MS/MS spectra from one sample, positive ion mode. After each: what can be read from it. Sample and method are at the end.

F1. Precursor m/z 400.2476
201.1636 999 C15H21+
200.0916 871 C9H14NO4+
382.2735 733
156.1017 518 C8H14NO2+
196.0967 349 C10H14NO3+
145.1010 320 C11H13+
187.1480 228 C14H19+
107.0853 224 C8H11+
182.1172 214 C10H16NO2+
105.0698 208 C8H9+
214.1070 197 C10H16NO4+
119.0854 190 C9H11+
95.0854 178 C7H11+
149.1323 177 C11H17+
81.0698 176 C6H9+
400.2458 174 precursor
203.1791 168 C15H23+
159.1168 168 C12H15+
219.2105 145 C16H27+
147.1167 142 C11H15+
178.0861 141 C10H12NO2+
109.1010 141 C8H13+
163.1479 140 C12H19+
168.1015 138 C9H14NO2+
121.1010 137
382.2351 126
227.1791 125 C17H23+
188.0549 119
93.0698 115 C7H9+
196.1331 115 C11H18NO2+
84.0443 112 C4H6NO+
133.1011 110 C10H13+
383.2792 109
182.0812 107 C9H12NO3+
69.0699 100 C5H9+
173.1321 98 C13H17+
What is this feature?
C24H34NO4+; most likely C24H33NO4 as [M+H]+. No structure assigned. Confidence 0.98. RT 8.9 min.
Ranked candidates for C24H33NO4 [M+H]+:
CC=CC=CC1C=CC2CC(C)CCC2C1(C)C(=O)C1C(=O)NC(C(C)O)C1=O: 0.17
CC=CC=CC1C=CC2CC(C)CCC2C1(C)C(=O)C1=C(O)C(CO)N(C)C1=O (in silico): 0.07
not listed: 0.76

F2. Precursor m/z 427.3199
69.0699 999 C5H9+
83.0854 298 C6H11+
57.0701 189 C4H9+
125.1323 182 C9H17+
81.0698 148 C6H9+
95.0854 146 C7H11+
337.2885 131 C25H37+
409.3085 114 C28H41O2+
109.1011 105 C8H13+
119.0854 99 C9H11+
363.3039 97 C27H39+
285.1846 96 C19H25O2+
107.0854 94 C8H11+
427.3135 94
255.1740 81 C18H23O+
145.1010 80 C11H13+
367.2622 79 C25H35O2+
381.3146 75 C27H41O+
379.2990 73 C27H39O+
267.1720 70
161.1322 69 C12H17+
123.1166 68 C9H15+
213.1634 66 C16H21+
391.2988 66 C28H39O+
157.1010 65 C12H13+
143.0854 61 C11H11+
161.0960 60 C11H13O+
349.2517 59 C25H33O+
214.1072 57
191.1065 57 C12H15O2+
55.0545 57 C4H7+
133.1011 56 C10H13+
173.0960 54 C12H13O+
211.1478 53 C16H19+
131.0856 52 C10H11+
283.1664 51
Best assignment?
The ion is C28H43O3+. Confidence 1.00. RT 8.9 min.
Ranked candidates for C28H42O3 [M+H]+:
5,8-Epidioxyergosta-6,9(11),22-trien-3-ol, CC(C)C(C)C=CC(C)C1CCC2C34C=CC5(CC(O)CCC5(C)C3=CCC12C)OO4: 0.12
not listed: 0.88

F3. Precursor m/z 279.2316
81.0698 999 C6H9+
95.0854 985 C7H11+
67.0543 716 C5H7+
279.2318 711 precursor
109.1011 517 C8H13+
123.1166 327 C9H15+
149.0232 262
137.1324 217 C10H17+
121.1012 134
69.0699 125 C5H9+
135.1168 119 C10H15+
173.1321 113
107.0855 112 C8H11+
83.0855 107 C6H11+
147.1167 104 C11H15+
93.0698 103 C7H9+
71.0855 88 C5H11+
219.0558 85
149.1325 84 C11H17+
261.2217 83 C18H29O+
97.1011 83 C7H13+
99.0804 77 C6H11O+
151.1476 74 C11H19+
209.1533 72 C13H21O2+
133.1014 67 C10H13+
57.0701 67 C4H9+
119.0854 63 C9H11+
55.0545 63 C4H7+
159.1165 62
145.1016 62 C11H13+
161.1322 61 C12H17+
131.0852 59 C10H11+
140.0340 58
113.0959 58 C7H13O+
79.0541 56 C6H7+
243.2099 56 C18H27+
Identity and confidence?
The ion is C18H31O2+. Class: Fatty Acyls. Confidence 1.00. RT 8.8 min.

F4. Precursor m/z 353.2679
261.2210 999 C18H29O+
81.0709 490
95.0866 466
109.1011 319 C8H13+
243.2105 317 C18H27+
67.0553 279
121.1011 279
353.2691 274 precursor
135.1167 266 C10H15+
312.3256 235
123.1167 225 C9H15+
107.0854 222 C8H11+
149.1323 213 C11H17+
93.0710 204
173.1323 195 C13H17+
163.1479 186 C12H19+
335.2579 147 C21H35O3+
159.1166 141 C12H15+
131.0854 136 C10H11+
187.1479 136 C14H19+
161.1322 122 C12H17+
147.1167 118 C11H15+
145.1010 114 C11H13+
133.1011 107 C10H13+
137.1323 105 C10H17+
262.2242 101
119.0854 96 C9H11+
79.0553 95
69.0709 83
105.0698 83 C8H9+
97.1023 72
83.0866 69
177.1635 65 C13H21+
123.0804 63 C8H11O+
91.0553 59
233.2258 56 C17H29+
Which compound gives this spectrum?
The ion is C21H37O4+. Class: Fatty Acyls. Confidence 1.00. RT 9.0 min.

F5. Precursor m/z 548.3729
150.0548 999 C8H8NO2+
530.3624 646 C35H48NO3+
69.0699 465 C5H9+
548.3739 398 precursor
132.0442 375 C8H6NO+
393.3146 152 C28H41O+
512.3515 149 C35H46NO2+
83.0854 141 C6H11+
531.3650 136
148.0391 135 C8H6NO2+
57.0701 91 C4H9+
420.2886 87 C28H38NO2+
120.0442 85 C7H6NO+
133.1010 83 C10H13+
125.1324 75 C9H17+
381.3140 75 C27H41O+
81.0698 70 C6H9+
411.3247 62 C28H43O2+
375.3041 60 C28H39+
269.1895 60 C19H25O+
95.0854 57 C7H11+
119.0855 56 C9H11+
107.0853 55 C8H11+
145.1010 49 C11H13+
421.2955 48
93.0698 45 C7H9+
159.1165 45 C12H15+
138.0550 44 C7H8NO2+
131.0854 42 C10H11+
147.1166 42 C11H15+
151.0584 41
157.1009 41 C12H13+
109.1010 41 C8H13+
121.1009 41
199.1478 39
251.1791 39
What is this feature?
Best ion formula, uncertain: C35H50NO4+. Confidence 0.81. RT 8.8 min.

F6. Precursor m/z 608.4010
194.1173 999 C11H16NO2+
453.3063 788 C23H41N4O5+
481.3011 750 C24H41N4O6+
114.0548 548 C5H8NO2+
608.4007 513 precursor
157.0969 404 C7H13N2O2+
58.0653 212 C3H8N+
100.1119 183 C6H14N+
213.1596 163 C11H21N2O2+
175.1075 155 C7H15N2O3+
271.1649 140 C13H23N2O4+
368.2539 135 C19H34N3O4+
212.1278 127 C11H18NO3+
86.0599 126 C4H8NO+
340.2220 120 C17H30N3O4+
482.3045 105
454.3092 95
81.0698 78 C6H9+
69.0699 75 C5H9+
255.1700 66 C13H23N2O3+
95.0854 64 C7H11+
283.1646 61 C14H23N2O4+
182.1174 57 C10H16NO2+
195.1210 55
166.1223 54 C10H16NO+
109.1011 47 C8H13+
224.1641 46 C13H22NO2+
70.0651 42 C4H8N+
277.2151 41 C18H29O2+
184.1331 41 C10H18NO2+
67.0543 41 C5H7+
186.1121 39
279.2059 36
177.0543 36
396.2487 35
368.2155 32
Best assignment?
C31H54N5O7+; most likely C31H53N5O7 as [M+H]+. No structure assigned. Class: Peptidomimetics. Confidence 1.00. RT 8.9 min.
Ranked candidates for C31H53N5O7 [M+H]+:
CCC(C)C1NC(=O)C2CCCN2C(=O)C(C(C)CC)OC(=O)CCNC(=O)C(C)N(C)C(=O)C(C(C)CC)N(C)C1=O: 0.07
CCC(C)C1N=C(O)C2CCCN2C(=O)C(CC(C)C)OC(=O)CCN=C(O)C(C)N(C)C(=O)C(C(C)CC)N(C)C1=O: 0.06
not listed: 0.87

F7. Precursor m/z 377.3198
377.3194 999 precursor
69.0699 959 C5H9+
83.0854 277 C6H11+
157.1009 262 C12H13+
57.0701 209 C4H9+
251.1787 206 C19H23+
81.0698 180 C6H9+
159.1165 163 C12H15+
253.1944 115 C19H25+
293.2259 112 C22H29+
252.1857 108
125.1323 108 C9H17+
358.2732 103
95.0854 91 C7H11+
183.1166 86 C14H15+
109.1010 82 C8H13+
211.1479 73 C16H19+
123.1166 72 C9H15+
197.1323 59 C15H17+
171.1165 59 C13H15+
155.0852 57 C12H11+
107.0853 56 C8H11+
359.2769 55
102.0913 54
199.1480 54 C15H19+
67.0542 54 C5H7+
70.0732 49
121.1009 48
55.0545 47 C4H7+
336.3257 45
209.1320 42 C16H17+
225.1633 40 C17H21+
185.1322 39 C14H17+
307.2414 36
213.1633 36
97.1010 35
Annotation?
The ion is C28H41+. Class: Steroids and steroid derivatives. Confidence 1.00. RT 8.8 min.

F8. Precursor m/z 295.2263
277.2160 999 C18H29O2+
81.0699 446 C6H9+
151.1116 392 C10H15O+
95.0855 341 C7H11+
93.0698 336 C7H9+
69.0698 295 C5H9+
107.0855 266 C8H11+
71.0855 265 C5H11+
67.0543 260 C5H7+
83.0853 248 C6H11+
99.0804 240 C6H11O+
109.1011 236 C8H13+
121.1011 224
133.1011 221 C10H13+
179.1430 211 C12H19O+
135.1166 211 C10H15+
79.0540 203 C6H7+
147.1167 191 C11H15+
95.0491 173 C6H7O+
149.1325 168 C11H17+
161.1322 167 C12H17+
259.0954 167
119.0855 167 C9H11+
97.1010 160 C7H13+
109.0645 159 C7H9O+
55.0545 158 C4H7+
105.0698 154 C8H9+
57.0700 146 C4H9+
241.0858 141
145.1009 139 C11H13+
59.0493 133 C3H7O+
123.1166 131 C9H15+
137.0594 131 C8H9O2+
125.0956 123 C8H13O+
165.1271 123 C11H17O+
81.0333 116 C5H5O+
What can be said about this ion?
C18H31O3+; most likely C18H30O3 as [M+H]+. No structure assigned. Class: Fatty Acyls. Confidence 0.87. RT 8.8 min.

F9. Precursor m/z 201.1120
201.1118 999 precursor
165.0908 985 C10H13O2+
183.1016 661 C10H15O3+
79.0542 371 C6H7+
93.0698 363 C7H9+
121.1010 332
137.0960 309 C9H13O+
147.0802 287 C10H11O+
119.0854 281 C9H11+
109.1010 167 C8H13+
121.0647 140 C8H9O+
123.0440 104 C7H7O2+
95.0853 95 C7H11+
91.0541 86 C7H7+
158.0527 71
81.0699 71 C6H9+
166.0942 67
123.0802 67 C8H11O+
67.0542 63 C5H7+
97.0647 60 C6H9O+
97.0285 51 C5H5O2+
59.0493 51 C3H7O+
69.0700 51 C5H9+
184.1051 47
139.1117 45 C9H15O+
154.0944 45
105.0698 45 C8H9+
155.1070 44 C9H15O2+
109.0649 41 C7H9O+
145.1010 40
155.0958 37
182.0898 34
157.0494 33
159.1168 30
107.0852 28
95.0491 27
Best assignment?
The ion is C10H17O4+. Confidence 1.00. RT 8.9 min.

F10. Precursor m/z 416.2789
398.2680 999 C25H36NO3+
200.0916 745 C9H14NO4+
119.0854 249 C9H11+
58.0653 237
156.1017 237 C8H14NO2+
168.1018 217 C9H14NO2+
214.1071 207 C10H16NO4+
380.2581 192 C25H34NO2+
399.2716 173
344.2214 139 C21H30NO3+
416.2788 138 precursor
326.2109 127 C21H28NO2+
312.1696 114
161.1324 109 C12H17+
163.1478 93 C12H19+
215.1105 92
182.1174 89 C10H16NO2+
134.0962 86
397.2916 79
302.2112 74 C19H28NO2+
170.1173 72 C9H16NO2+
120.0441 67
143.0817 65
213.1637 63 C16H21+
171.1487 62
95.0854 62 C7H11+
370.2743 61 C24H36NO2+
69.0699 60 C5H9+
374.2654 60
261.1848 58 C17H25O2+
145.1008 57 C11H13+
199.1451 57
225.1636 56 C17H21+
81.0698 56 C6H9+
149.0739 55
109.1011 53 C8H13+
Identity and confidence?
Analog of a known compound (CCC(C)c1c(O)c(C(=O)C2C3C(C)CC(C)CC3C=CC2C2(C)OC2C)c(O)n1C); mass difference -14.0157, -CH2. Likely C25H37NO4, observed as [M+H]+. The link is tentative. RT 8.9 min.

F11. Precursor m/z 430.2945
214.1071 999 C10H16NO4+
412.2838 787 C26H38NO3+
170.1174 305 C9H16NO2+ from *c1c(O)c(C(C)CC)n(C)c1O
182.1174 250 C10H16NO2+
69.0699 176 C5H9+
394.2735 170 C26H36NO2+
413.2872 144
358.2371 112 C22H32NO3+ from *C1C=CC2CC(C)CC(C)C2C1C(=O)c1c(O)c(C(C)CC)n(C)c1O
340.2266 112 C22H30NO2+
161.1323 111 C12H17+
430.2925 111 precursor
196.0965 79 C10H14NO3+ from *C(=O)c1c(O)c(C(C)CC)n(C)c1O
163.1480 72 C12H19+
196.1331 71 C11H18NO2+
225.1636 69 C17H21+
316.2266 65 C20H30NO2+
215.1107 64
213.1635 63 C16H21+
81.0698 62 C6H9+
384.2890 54 C25H38NO2+
83.0854 52
119.0854 52 C9H11+
388.2840 51 C24H38NO3+
95.0854 45 C7H11+
243.1738 44 C17H23O+
411.3251 44
57.0701 44 C4H9+ from *C(C)CC
107.0853 43 C8H11+
261.1849 42 C17H25O2+ from *C(=O)C1C2C(C)CC(C)CC2C=CC1C1(C)OC1C
105.0697 41 C8H9+
231.1740 40 C16H23O+
355.2133 40
145.1011 39 C11H13+
109.1010 39 C8H13+
217.1947 38 C16H25+
224.1639 35 C13H22NO2+
Identity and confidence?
[M+H]+ of C26H39NO4; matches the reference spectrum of CCC(C)c1c(O)c(C(=O)C2C3C(C)CC(C)CC3C=CC2C2(C)OC2C)c(O)n1C. RT 8.9 min.

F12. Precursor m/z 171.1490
171.1489 999 precursor
89.0708 539 C3H9N2O+
72.0444 283 C3H6NO+
83.0854 78 C6H11+
130.0499 57
100.1120 54 C6H14N+
84.0443 35 C4H6NO+
55.0545 25 C4H7+
130.1589 21
153.0911 18
125.0598 15
109.1011 13
143.0851 13
130.0862 13
90.0743 12
111.0439 12
81.0699 11
Which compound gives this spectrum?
C9H19N2O+; most likely C9H18N2O as [M+H]+. No structure assigned. Confidence 0.94. RT 8.9 min.
Ranked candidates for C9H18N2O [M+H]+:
3-Cyclohexyl-1,1-dimethylurea, CN(C)C(=O)NC1CCCCC1: 0.14
not listed: 0.86

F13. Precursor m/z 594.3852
194.1174 999 C11H16NO2+
114.0548 657 C5H8NO2+
453.3062 624 C23H41N4O5+
594.3853 609 precursor
481.3011 564 C24H41N4O6+
157.0969 379 C7H13N2O2+
439.2899 295 C22H39N4O5+
467.2852 256 C23H39N4O6+
58.0653 250 C3H8N+
95.0854 243 C7H11+
311.2937 228 C20H39O2+
81.0698 221 C6H9+
199.1442 173 C10H19N2O2+
86.0599 170 C4H8NO+
196.1694 159 C12H22NO+
279.2316 155 C18H31O2+
368.2550 147
175.1077 146 C7H15N2O3+
212.1280 143 C11H18NO3+
109.1011 143 C8H13+
271.1651 136 C13H23N2O4+
69.0699 133 C5H9+
67.0543 121 C5H7+
100.1120 108 C6H14N+
340.2224 106 C17H30N3O4+
86.0964 93 C5H12N+
566.3907 91 C29H52N5O6+
123.1166 85 C9H15+
121.1011 82
454.3091 80
482.3038 80
83.0855 71 C6H11+
195.1214 70
107.0855 68 C8H11+
70.0651 66 C4H8N+
97.1012 66 C7H13+
Which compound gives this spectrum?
C30H52N5O7+; most likely C30H51N5O7 as [M+H]+. No structure assigned. Confidence 0.96. RT 9.0 min.
Ranked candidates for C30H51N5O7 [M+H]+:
Destruxin B, CCC(C)C1N=C(O)C2CCCN2C(=O)C(CC(C)C)OC(=O)CCN=C(O)C(C)N(C)C(=O)C(C(C)C)N(C)C1=O: 0.30
Bursaphelocide-B, CCC(C)C1N=C(O)C2CCCN2C(=O)C(C(C)CC)OC(=O)CCN=C(O)C(C)N(C)C(=O)C(C(C)C)N(C)C1=O: 0.05
CCC(C)C1OC(=O)CCNC(=O)C(C)N(C)C(=O)C(C(C)C)N(C)C(=O)C(CC(C)C)NC(=O)C2CCCN2C1=O: 0.03
not listed: 0.62

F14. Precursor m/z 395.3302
69.0699 999 C5H9+
395.3297 310 precursor
83.0854 307 C6H11+
57.0701 206 C4H9+
125.1323 174 C9H17+
377.3197 136 C28H41+
251.1791 129 C19H23+
311.2365 93 C22H31O+
253.1948 92 C19H25+
211.1479 91 C16H19+
269.1890 86 C19H25O+
293.2260 85 C22H29+
81.0698 73 C6H9+
199.1479 68 C15H19+
213.1635 63 C16H21+
109.1011 60 C8H13+
95.0854 51 C7H11+
307.2415 48 C23H31+
197.1323 44 C15H17+
55.0545 40
185.1322 39
157.1009 38
271.2055 37
67.0543 36
107.0853 33
70.0732 32
121.1010 32
123.1167 31
223.1479 31
159.1165 30
237.1635 30
225.1634 28
209.1320 26
171.1167 26
378.3230 26
183.1166 26
Identity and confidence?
The ion is C28H43O+. Class: Steroids and steroid derivatives. Confidence 1.00. RT 8.9 min.

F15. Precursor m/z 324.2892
62.0602 999 C2H8NO+
284.2945 342
324.2897 212 precursor
95.0854 100 C7H11+
81.0698 90 C6H9+
67.0543 73 C5H7+
69.0699 62 C5H9+
109.1011 59 C8H13+
83.0855 51 C6H11+
57.0701 39
306.2781 36
97.1012 35
123.1166 32
107.0854 30
135.1170 30
71.0856 30
121.1010 30
307.2632 30
133.1012 28
93.0698 26
245.2262 24
55.0545 22
137.0596 22
163.1482 20
Best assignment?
Lipid NAE 18:2 (C20H37NO2, [M+H]+); chains and positions are not fixed. Confidence 0.95. RT 8.8 min.

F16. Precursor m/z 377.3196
69.0699 999 C5H9+
377.3196 906 precursor
83.0854 303 C6H11+
157.1010 301 C12H13+
57.0701 223 C4H9+
251.1789 213 C19H23+
81.0698 197 C6H9+
159.1166 165 C12H15+
125.1323 136 C9H17+
109.1011 123 C8H13+
253.1946 112 C19H25+
293.2259 107 C22H29+
183.1167 99 C14H15+
252.1856 99
95.0854 85 C7H11+
155.0852 79 C12H11+
197.1323 78 C15H17+
211.1477 76 C16H19+
171.1165 64 C13H15+
199.1479 64 C15H19+
123.1166 63 C9H15+
107.0854 60 C8H11+
223.1477 52 C17H19+
67.0543 51 C5H7+
209.1321 51 C16H17+
102.0912 48
225.1635 47 C17H21+
307.2412 45 C23H31+
121.1010 45
237.1634 44 C18H21+
185.1322 42 C14H17+
55.0545 42 C4H7+
93.0698 39
195.1165 38
149.1323 37
105.0698 37
Annotation?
The ion is C28H41+. Confidence 1.00. RT 9.0 min.

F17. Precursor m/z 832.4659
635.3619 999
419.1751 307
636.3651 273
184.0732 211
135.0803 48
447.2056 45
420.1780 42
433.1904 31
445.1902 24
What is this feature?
No confident match or formula. RT 8.9 min.

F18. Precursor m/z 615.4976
81.0698 999 C6H9+
95.0854 896 C7H11+
67.0543 767 C5H7+
335.2569 583 C21H35O3+
109.1011 481 C8H13+
93.0698 401 C7H9+
121.1010 351
261.2210 337 C18H29O+
337.2724 315 C21H37O3+
107.0854 306 C8H11+
123.1167 294 C9H15+
135.1167 291 C10H15+
337.2330 237
79.0541 230 C6H7+
69.0699 228 C5H9+
149.1323 201 C11H17+
83.0854 192 C6H11+
133.1010 184 C10H13+
119.0854 166 C9H11+
105.0698 162 C8H9+
131.0854 161 C10H11+
147.1166 156 C11H15+
55.0545 155 C4H7+
173.1323 149 C13H17+
91.0541 145 C7H7+
161.1323 144 C12H17+
145.1010 128 C11H13+
243.2104 124 C18H27+
163.1479 122 C12H19+
137.1324 114 C10H17+
97.1011 110 C7H13+
159.1166 110 C12H15+
187.1480 103 C14H19+
335.2181 93
57.0337 92 C3H5O+
175.1477 73 C13H19+
What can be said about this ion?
The ion is C39H67O5+. Class: Glycerolipids. Confidence 0.99. RT 8.9 min.

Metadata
Organism: Alternaria
Acquired on: Q Exactive
Sample: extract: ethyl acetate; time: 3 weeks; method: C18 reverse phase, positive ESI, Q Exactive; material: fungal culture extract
Data set: Chemical and Genetic Fungal Diversity
